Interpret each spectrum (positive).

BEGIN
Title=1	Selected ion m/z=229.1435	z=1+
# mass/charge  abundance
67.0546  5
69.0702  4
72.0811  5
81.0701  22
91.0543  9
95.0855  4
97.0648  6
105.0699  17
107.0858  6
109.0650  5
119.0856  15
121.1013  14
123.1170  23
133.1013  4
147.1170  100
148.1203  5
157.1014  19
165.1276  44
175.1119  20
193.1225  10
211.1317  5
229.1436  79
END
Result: C12H20O4, [M+H]+: FA 12:2;O2 or an isomer (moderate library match). Belongs to fatty acid. Elutes at 3.3 min.
Peak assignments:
- 67.0546 = C5H7+
- 69.0702 = C5H9+
- 81.0701 = C6H9+
- 91.0543 = C7H7+
- 95.0855 = C7H11+
- 97.0648 = C6H9O+
- 105.0699 = C8H9+
- 107.0858 = C8H11+
- 109.0650 = C7H9O+
- 119.0856 = C9H11+
- 121.1013 = C9H13+
- 123.1170 = C9H15+
- 133.1013 = C10H13+
- 147.1170 = C11H15+
- 157.1014 = C12H13+
- 165.1276 = C11H17O+
- 175.1119 = C12H15O+
- 193.1225 = C12H17O2+
- 229.1436 = C12H21O4+ (precursor)

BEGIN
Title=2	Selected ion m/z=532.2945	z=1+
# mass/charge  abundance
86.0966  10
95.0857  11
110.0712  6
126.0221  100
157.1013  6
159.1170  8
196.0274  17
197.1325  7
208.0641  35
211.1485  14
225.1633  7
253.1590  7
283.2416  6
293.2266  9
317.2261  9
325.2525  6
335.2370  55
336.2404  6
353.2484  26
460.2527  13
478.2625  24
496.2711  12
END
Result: Ion C26H46NO8S+, likely [M+H]+ of C26H45NO8S; structure open. Confidence 0.97. Elutes at 3.4 min.
Structure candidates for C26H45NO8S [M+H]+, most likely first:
- CC(CCC(=O)NCCS(=O)(=O)O)C1CCC2(O)C3C(O)CC4CC(O)CC(O)C4(C)C3CCC12C, p=4%
- CC(CCC(=O)NCCS(=O)(=O)O)C1CCC2C3C(O)C(O)C4CC(O)CCC4(C)C3CC(O)C12C (in silico), p=3%
- CC(CCC(=O)NCCS(=O)(=O)O)C1C(O)CC2C3C(O)C(O)C4CC(O)CCC4(C)C3CCC21C (in silico), p=3%
- other, p=90%
Peak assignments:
- 86.0966 = C5H12N+
- 95.0857 = C7H11+
- 126.0221 = C2H8NO3S+
- 157.1013 = C12H13+
- 159.1170 = C12H15+
- 196.0274 = C5H10NO5S+
- 197.1325 = C15H17+
- 208.0641 = C7H14NO4S+
- 211.1485 = C16H19+
- 225.1633 = C17H21+
- 253.1590 = C18H21O+
- 283.2416 = C21H31+
- 317.2261 = C24H29+
- 325.2525 = C23H33O+
- 335.2370 = C24H31O+
- 353.2484 = C24H33O2+
- 460.2527 = C26H38NO4S+
- 478.2625 = C26H40NO5S+
- 496.2711 = C26H42NO6S+

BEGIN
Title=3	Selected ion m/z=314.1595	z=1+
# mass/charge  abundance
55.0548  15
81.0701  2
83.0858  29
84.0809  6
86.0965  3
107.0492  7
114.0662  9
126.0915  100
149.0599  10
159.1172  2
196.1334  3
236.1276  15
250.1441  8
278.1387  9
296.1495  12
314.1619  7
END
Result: Ion formula C15H24NO6+; adduct and structure open. Class: Carboxylic acids and derivatives. Confidence 0.97. Elutes at 3.3 min.
Peak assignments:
- 55.0548 = C4H7+
- 83.0858 = C6H11+
- 84.0809 = C5H10N+
- 107.0492 = C7H7O+
- 126.0915 = C7H12NO+
- 149.0599 = C9H9O2+
- 236.1276 = C13H18NO3+
- 250.1441 = C14H20NO3+
- 278.1387 = C15H20NO4+
- 296.1495 = C15H22NO5+
- 314.1619 = C15H24NO6+ (precursor)

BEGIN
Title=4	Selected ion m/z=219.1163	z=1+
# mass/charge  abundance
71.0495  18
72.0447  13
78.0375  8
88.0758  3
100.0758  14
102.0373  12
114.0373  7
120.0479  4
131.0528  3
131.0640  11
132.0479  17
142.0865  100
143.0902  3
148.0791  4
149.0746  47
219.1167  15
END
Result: Ion formula C9H19N2O2S+; adduct and structure open. Class: Carboxylic acids and derivatives. Confidence 0.98. Elutes at 3.4 min.
Peak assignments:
- 71.0495 = C4H7O+
- 72.0447 = C3H6NO+
- 78.0375 = C2H8NS+
- 100.0758 = C5H10NO+
- 102.0373 = C4H8NS+
- 114.0373 = C5H8NS+
- 120.0479 = C4H10NOS+
- 131.0640 = C5H11N2S+
- 132.0479 = C5H10NOS+
- 142.0865 = C7H12NO2+
- 149.0746 = C5H13N2OS+
- 219.1167 = C9H19N2O2S+ (precursor)

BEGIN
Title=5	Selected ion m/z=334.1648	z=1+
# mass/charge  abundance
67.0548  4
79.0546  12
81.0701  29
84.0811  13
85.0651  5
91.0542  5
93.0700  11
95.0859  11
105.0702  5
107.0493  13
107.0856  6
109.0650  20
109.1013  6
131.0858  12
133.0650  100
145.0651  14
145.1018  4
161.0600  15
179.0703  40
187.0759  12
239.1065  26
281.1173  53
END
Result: Ion C18H24NO5+, likely [M+NH4]+ of C18H20O5; structure open. Confidence 0.97. Elutes at 3.3 min.
Peak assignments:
- 67.0548 = C5H7+
- 79.0546 = C6H7+
- 81.0701 = C6H9+
- 85.0651 = C5H9O+
- 91.0542 = C7H7+
- 93.0700 = C7H9+
- 95.0859 = C7H11+
- 105.0702 = C8H9+
- 107.0493 = C7H7O+
- 107.0856 = C8H11+
- 109.0650 = C7H9O+
- 109.1013 = C8H13+
- 131.0858 = C10H11+
- 133.0650 = C9H9O+
- 145.0651 = C10H9O+
- 145.1018 = C11H13+
- 161.0600 = C10H9O2+
- 179.0703 = C10H11O3+
- 187.0759 = C12H11O2+
- 239.1065 = C16H15O2+
- 281.1173 = C18H17O3+
